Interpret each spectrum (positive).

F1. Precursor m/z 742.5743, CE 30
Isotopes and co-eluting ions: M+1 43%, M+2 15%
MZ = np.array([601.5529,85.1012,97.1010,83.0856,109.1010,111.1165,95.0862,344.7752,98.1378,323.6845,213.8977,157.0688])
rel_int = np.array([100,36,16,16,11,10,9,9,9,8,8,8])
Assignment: Composition C42H81NO7P+; not identified further. Class: Glycerophospholipids. Estimated probability 0.97. RT = 15.4 min.
Peak assignments: 83.0856: C6H11+; 85.1012: C6H13+; 95.0862: C7H11+; 97.1010: C7H13+; 109.1010: C8H13+; 111.1165: C8H15+; 601.5529: C40H73O3+

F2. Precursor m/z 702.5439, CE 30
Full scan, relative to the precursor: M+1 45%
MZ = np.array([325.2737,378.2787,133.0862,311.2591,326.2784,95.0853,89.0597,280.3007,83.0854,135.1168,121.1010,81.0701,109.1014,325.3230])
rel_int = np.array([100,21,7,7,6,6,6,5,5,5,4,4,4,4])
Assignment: Composition C39H77NO7P+; not identified further. Class: Glycerophospholipids. Estimated probability 0.97. RT = 15.3 min.
Peak assignments: 81.0701: C6H9+; 83.0854: C6H11+; 95.0853: C7H11+; 109.1014: C8H13+; 121.1010: C9H13+; 135.1168: C10H15+; 325.2737: C20H37O3+; 378.2787: C26H36NO+

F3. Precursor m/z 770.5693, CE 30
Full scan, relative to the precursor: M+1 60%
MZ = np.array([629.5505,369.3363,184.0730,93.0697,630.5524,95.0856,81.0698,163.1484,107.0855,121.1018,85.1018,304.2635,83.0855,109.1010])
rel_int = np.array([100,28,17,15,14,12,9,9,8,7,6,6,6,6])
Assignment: Composition C43H81NO8P+; not identified further. Class: Glycerophospholipids. Estimated probability 1.00. RT = 15.4 min.
Peak assignments: 81.0698: C6H9+; 83.0855: C6H11+; 85.1018: C6H13+; 93.0697: C7H9+; 95.0856: C7H11+; 107.0855: C8H11+; 109.1010: C8H13+; 121.1018: C9H13+; 163.1484: C12H19+; 184.0730: C5H15NO4P+; 304.2635: C20H34NO+; 369.3363: C23H45O3+; 629.5505: C41H73O4+

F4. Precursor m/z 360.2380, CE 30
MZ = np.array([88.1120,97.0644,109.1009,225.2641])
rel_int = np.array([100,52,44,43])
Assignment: Composition C18H34NO6+; not identified further. Estimated probability 0.93. RT = 15.5 min.
Peak assignments: 88.1120: C5H14N+; 97.0644: C6H9O+; 109.1009: C8H13+

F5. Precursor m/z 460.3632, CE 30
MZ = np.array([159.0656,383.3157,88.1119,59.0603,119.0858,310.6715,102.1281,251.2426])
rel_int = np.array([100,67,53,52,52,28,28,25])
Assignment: Composition C25H50NO6+; not identified further. Class: Glycerolipids. Estimated probability 0.97. RT = 15.4 min.
Peak assignments: 119.0858: C9H11+; 159.0656: C7H11O4+; 383.3157: C23H43O4+ (C2H7NO2 lost)

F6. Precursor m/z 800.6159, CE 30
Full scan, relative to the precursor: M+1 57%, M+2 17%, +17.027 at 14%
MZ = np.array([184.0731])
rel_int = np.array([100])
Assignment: Composition C45H87NO8P+; not identified further. Class: Glycerophospholipids. Estimated probability 1.00. RT = 15.4 min.
Peak assignments: 184.0731: C5H15NO4P+

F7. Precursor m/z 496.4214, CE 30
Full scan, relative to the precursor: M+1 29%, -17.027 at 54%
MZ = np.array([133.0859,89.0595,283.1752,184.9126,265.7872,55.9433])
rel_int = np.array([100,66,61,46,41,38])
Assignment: Ion C26H58NO7+, likely [M+NH4]+ of C26H54O7; structure open. Estimated probability 0.92. RT = 15.4 min.
Chance of each structure for C26H54O7 [M+NH4]+: 3,6,9,12,15,18-Hexaoxadotriacontan-1-ol, CCCCCCCCCCCCCCOCCOCCOCCOCCOCCOCCO 20%; something else 80%
Peak assignments: 283.1752: C12H27O7+

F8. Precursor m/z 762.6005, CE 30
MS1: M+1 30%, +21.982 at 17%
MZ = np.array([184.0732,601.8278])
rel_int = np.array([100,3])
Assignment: Lipid: PC 34:0 (C42H84NO8P, [M+H]+). RT = 15.5 min.
Peak assignments: 184.0732: C5H15NO4P+

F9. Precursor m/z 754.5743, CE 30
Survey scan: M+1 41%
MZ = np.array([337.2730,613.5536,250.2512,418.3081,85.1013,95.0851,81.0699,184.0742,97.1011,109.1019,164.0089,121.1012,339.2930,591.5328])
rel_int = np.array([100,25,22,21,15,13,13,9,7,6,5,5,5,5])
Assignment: Composition C43H81NO7P+; not identified further. Class: Glycerophospholipids. Estimated probability 0.99. RT = 15.4 min.
Peak assignments: 81.0699: C6H9+; 85.1013: C6H13+; 95.0851: C7H11+; 97.1011: C7H13+; 109.1019: C8H13+; 121.1012: C9H13+; 337.2730: C21H37O3+; 418.3081: C22H45NO4P+; 591.5328: C38H71O4+; 613.5536: C41H73O3+

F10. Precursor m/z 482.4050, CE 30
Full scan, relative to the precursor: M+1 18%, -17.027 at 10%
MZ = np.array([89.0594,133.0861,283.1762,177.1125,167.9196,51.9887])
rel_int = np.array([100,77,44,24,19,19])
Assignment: Ion C25H56NO7+, likely [M+NH4]+ of C25H52O7; structure open. Class: Organooxygen compounds. Estimated probability 0.92. RT = 15.4 min.
Chance of each structure for C25H52O7 [M+NH4]+: CCCCCCCCCCCCCOCCOCCOCCOCCOCCOCCO 28%; CCCCCCCCCCCC(C)OCCOCCOCCOCCOCCOCCO (in silico) 6%; something else 66%

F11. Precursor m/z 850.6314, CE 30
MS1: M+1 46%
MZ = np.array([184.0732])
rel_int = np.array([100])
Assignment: Ion C49H89NO8P+, likely [M+H]+ of C49H88NO8P; structure open. Class: Glycerophospholipids. Estimated probability 0.93. RT = 15.4 min.
Peak assignments: 184.0732: C5H15NO4P+

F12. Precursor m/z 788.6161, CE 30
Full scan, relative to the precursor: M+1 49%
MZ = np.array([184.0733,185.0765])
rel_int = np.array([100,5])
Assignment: phosphatidylcholine; PC 36:1; C44H86NO8P; [M+H]+. RT = 15.4 min.
Peak assignments: 184.0733: C5H15NO4P+

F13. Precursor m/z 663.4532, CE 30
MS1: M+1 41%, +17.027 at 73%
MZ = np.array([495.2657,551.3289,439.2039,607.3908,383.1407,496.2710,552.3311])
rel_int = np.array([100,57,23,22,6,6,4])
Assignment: [M+H]+ of Tris(2,4-di-tert-butylphenyl)phosphate (C42H63O4P); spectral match. c1(OP(=O)(Oc2ccc(C(C)(C)C)cc2C(C)(C)C)Oc2ccc(C(C)(C)C)cc2C(C)(C)C)ccc(C(C)(C)C)cc1C(C)(C)C. Compound class: Organic acids and derivatives / Organic phosphoric acids and derivatives. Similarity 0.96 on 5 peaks. RT = 15.4 min.
Peak assignments: 383.1407: C22H24O4P+; 495.2657: C30H40O4P+; 551.3289: C34H48O4P+; 607.3908: C38H56O4P+ (C4H8 lost)

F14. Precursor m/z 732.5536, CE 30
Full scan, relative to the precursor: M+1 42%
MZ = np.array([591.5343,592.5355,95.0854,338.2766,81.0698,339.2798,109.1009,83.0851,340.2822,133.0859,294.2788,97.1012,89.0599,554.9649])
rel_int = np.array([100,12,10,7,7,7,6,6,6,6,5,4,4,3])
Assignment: Level 3: PE 35:1 | C40H78NO8P | [M+H]+. RT = 15.5 min.
Peak assignments: 81.0698: C6H9+; 83.0851: C6H11+; 95.0854: C7H11+; 97.1012: C7H13+; 109.1009: C8H13+; 294.2788: C19H36NO+; 591.5343: C38H71O4+

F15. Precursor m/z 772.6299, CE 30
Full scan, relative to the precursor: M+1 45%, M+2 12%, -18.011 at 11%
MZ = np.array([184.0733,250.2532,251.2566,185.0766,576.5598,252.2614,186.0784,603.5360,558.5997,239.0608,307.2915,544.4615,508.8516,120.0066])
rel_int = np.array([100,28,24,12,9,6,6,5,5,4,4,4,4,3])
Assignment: No confident match or formula. RT = 15.3 min

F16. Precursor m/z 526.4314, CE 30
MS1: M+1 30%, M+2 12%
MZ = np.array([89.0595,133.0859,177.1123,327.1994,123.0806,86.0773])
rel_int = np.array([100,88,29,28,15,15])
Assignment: Ion C27H60NO8+, likely [M+NH4]+ of C27H56O8; structure open. Class: Organooxygen compounds. Estimated probability 0.97. RT = 15.5 min.
Chance of each structure for C27H56O8 [M+NH4]+: CCCCCCCCCCCCCOCCOCCOCCOCCOCCOCCOCCO 19%; CCCCCCCCCCCC(C)OCCOCCOCCOCCOCCOCCOCCO (in silico) 10%; something else 71%
Peak assignments: 123.0806: C8H11O+

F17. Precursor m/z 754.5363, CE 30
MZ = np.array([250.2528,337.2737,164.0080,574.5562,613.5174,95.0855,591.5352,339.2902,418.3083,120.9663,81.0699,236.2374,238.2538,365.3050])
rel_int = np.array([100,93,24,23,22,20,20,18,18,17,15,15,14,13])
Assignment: [M+Na]+ of PE 35:1, C40H78NO8P. This ion alone may not settle the call. Estimated probability 0.91. RT = 15.4 min.
Peak assignments: 81.0699: C6H9+; 95.0855: C7H11+; 164.0080: C2H8NNaO4P+; 236.2374: C16H30N+; 250.2528: C17H32N+; 337.2737: C21H37O3+; 365.3050: C23H41O3+; 418.3083: C22H45NO4P+; 591.5352: C38H71O4+

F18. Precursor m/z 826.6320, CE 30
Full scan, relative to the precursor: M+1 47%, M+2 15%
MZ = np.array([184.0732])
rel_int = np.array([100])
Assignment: Composition C47H89NO8P+; not identified further. Class: Glycerophospholipids. Estimated probability 0.99. RT = 15.4 min.
Peak assignments: 184.0732: C5H15NO4P+

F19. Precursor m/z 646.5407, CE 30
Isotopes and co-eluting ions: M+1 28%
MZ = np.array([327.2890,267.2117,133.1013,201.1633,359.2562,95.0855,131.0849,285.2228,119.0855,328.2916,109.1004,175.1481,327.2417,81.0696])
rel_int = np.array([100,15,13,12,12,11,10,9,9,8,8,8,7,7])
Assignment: Ion C40H72NO5+, likely [M+NH4]+ of C40H68O5; structure open. Class: Glycerolipids. Estimated probability 0.97. RT = 15.4 min.
Peak assignments: 81.0696: C6H9+; 95.0855: C7H11+; 109.1004: C8H13+; 119.0855: C9H11+; 131.0849: C10H11+; 133.1013: C10H13+; 175.1481: C13H19+; 201.1633: C15H21+; 327.2890: C20H39O3+

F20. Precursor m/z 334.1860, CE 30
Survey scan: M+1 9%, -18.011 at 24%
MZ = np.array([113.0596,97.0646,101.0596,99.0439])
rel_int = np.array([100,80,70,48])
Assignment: Composition C15H28NO7+; not identified further. Estimated probability 0.93. RT = 15.4 min.
Peak assignments: 97.0646: C6H9O+; 99.0439: C5H7O2+; 101.0596: C5H9O2+; 113.0596: C6H9O2+

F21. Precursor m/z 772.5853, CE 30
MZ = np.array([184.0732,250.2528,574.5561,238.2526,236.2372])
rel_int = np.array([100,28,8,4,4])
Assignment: Ion C43H83NO8P+, likely [M+H]+ of C43H82NO8P; structure open. Class: Glycerophospholipids. Estimated probability 1.00. RT = 15.4 min.
Peak assignments: 184.0732: C5H15NO4P+; 238.2526: C16H32N+; 250.2528: C17H32N+; 574.5561: C38H72NO2+

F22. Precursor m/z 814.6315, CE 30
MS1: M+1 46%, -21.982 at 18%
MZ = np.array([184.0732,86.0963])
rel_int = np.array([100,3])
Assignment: Ion C46H89NO8P+, likely [M+H]+ of C46H88NO8P; structure open. Class: Glycerophospholipids. Estimated probability 1.00. RT = 15.4 min.
Peak assignments: 184.0732: C5H15NO4P+

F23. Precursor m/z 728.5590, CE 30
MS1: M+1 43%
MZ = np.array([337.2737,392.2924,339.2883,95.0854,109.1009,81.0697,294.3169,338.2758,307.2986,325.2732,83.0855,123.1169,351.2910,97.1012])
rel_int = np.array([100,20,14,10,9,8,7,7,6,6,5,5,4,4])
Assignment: Composition C41H79NO7P+; not identified further. Class: Glycerophospholipids. Estimated probability 1.00. RT = 15.4 min.
Peak assignments: 81.0697: C6H9+; 83.0855: C6H11+; 95.0854: C7H11+; 97.1012: C7H13+; 109.1009: C8H13+; 123.1169: C9H15+; 307.2986: C21H39O+; 325.2732: C20H37O3+; 337.2737: C21H37O3+; 339.2883: C21H39O3+; 392.2924: C20H43NO4P+

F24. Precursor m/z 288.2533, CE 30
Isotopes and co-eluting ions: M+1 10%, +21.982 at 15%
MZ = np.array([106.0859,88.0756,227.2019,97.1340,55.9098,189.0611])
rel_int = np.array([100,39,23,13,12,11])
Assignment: [M+H]+ of C16H33NO3: Lauryl diethanolamide, CCCCCCCCCCCC(=O)N(CCO)CCO, or an isomer much like it. Estimated probability 0.97. RT = 15.4 min.
Chance of each structure for C16H33NO3 [M+H]+: Lauryl diethanolamide, CCCCCCCCCCCC(=O)N(CCO)CCO 16%; something else 84%
Peak assignments: 88.0756: C4H10NO+; 106.0859: C4H12NO2+

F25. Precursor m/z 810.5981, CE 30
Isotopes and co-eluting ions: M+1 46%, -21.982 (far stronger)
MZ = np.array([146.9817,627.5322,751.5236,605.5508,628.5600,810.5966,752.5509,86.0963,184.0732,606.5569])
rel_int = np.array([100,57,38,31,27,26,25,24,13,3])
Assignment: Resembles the [M+Na]+ spectrum of PC 34:1 (m/z 782.5670); the precursor differs by +C2H4. (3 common, 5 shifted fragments) So [M+Na]+ of C44H86NO8P. Suggests C2H4 more (chain two carbons longer, or two methyls). The formula is firmer than the structure. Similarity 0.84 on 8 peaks. RT = 15.4 min.
Peak assignments: 86.0963: C5H12N+; 146.9817: C2H5NaO4P+; 605.5508: C39H73O4+; 751.5236: C41H77NaO8P+ (C3H9N lost); 810.5966: C44H86NNaO8P+ (precursor)

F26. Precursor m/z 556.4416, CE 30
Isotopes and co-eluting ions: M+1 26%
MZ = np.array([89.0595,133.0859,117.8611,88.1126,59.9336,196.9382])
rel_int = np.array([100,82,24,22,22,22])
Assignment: Composition C28H62NO9+; not identified further. Class: Organooxygen compounds. Estimated probability 0.92. RT = 15.4 min.
Peak assignments: 89.0595: C4H9O2+; 133.0859: C6H13O3+

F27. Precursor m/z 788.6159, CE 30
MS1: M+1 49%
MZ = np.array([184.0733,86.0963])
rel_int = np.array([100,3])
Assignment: Ion C44H87NO8P+, likely [M+H]+ of C44H86NO8P; structure open. Estimated probability 0.99. RT = 15.5 min.
Peak assignments: 184.0733: C5H15NO4P+

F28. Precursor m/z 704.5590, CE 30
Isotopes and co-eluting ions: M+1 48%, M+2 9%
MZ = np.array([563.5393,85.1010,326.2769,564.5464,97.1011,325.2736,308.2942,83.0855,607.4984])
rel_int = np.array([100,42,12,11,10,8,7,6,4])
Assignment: Composition C39H79NO7P+; not identified further. Class: Glycerophospholipids. Estimated probability 0.97. RT = 15.3 min.
Peak assignments: 83.0855: C6H11+; 85.1010: C6H13+; 97.1011: C7H13+; 308.2942: C20H38NO+; 325.2736: C20H37O3+; 563.5393: C37H71O3+

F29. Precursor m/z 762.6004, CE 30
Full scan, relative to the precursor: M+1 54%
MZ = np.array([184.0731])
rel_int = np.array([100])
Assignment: Ion C42H85NO8P+, likely [M+H]+ of C42H84NO8P; structure open. Class: Glycerophospholipids. Estimated probability 1.00. RT = 15.4 min.
Peak assignments: 184.0731: C5H15NO4P+

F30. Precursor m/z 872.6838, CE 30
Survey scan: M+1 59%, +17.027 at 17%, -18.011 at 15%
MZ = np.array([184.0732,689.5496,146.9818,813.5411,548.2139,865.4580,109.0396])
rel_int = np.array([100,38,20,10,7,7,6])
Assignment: Unknown. RT = 15.4 min

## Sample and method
Species: Caenorhabditis elegans
Acquired on: Thermo Orbitrap ID-X Tribrid
Medium: NGM plates with OP50, 51 mM NaCl
Genotype: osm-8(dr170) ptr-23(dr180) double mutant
Time: day 1 adult
Method: positive mode lipidomics, C18
Material: whole worms (day 1 adults)
Run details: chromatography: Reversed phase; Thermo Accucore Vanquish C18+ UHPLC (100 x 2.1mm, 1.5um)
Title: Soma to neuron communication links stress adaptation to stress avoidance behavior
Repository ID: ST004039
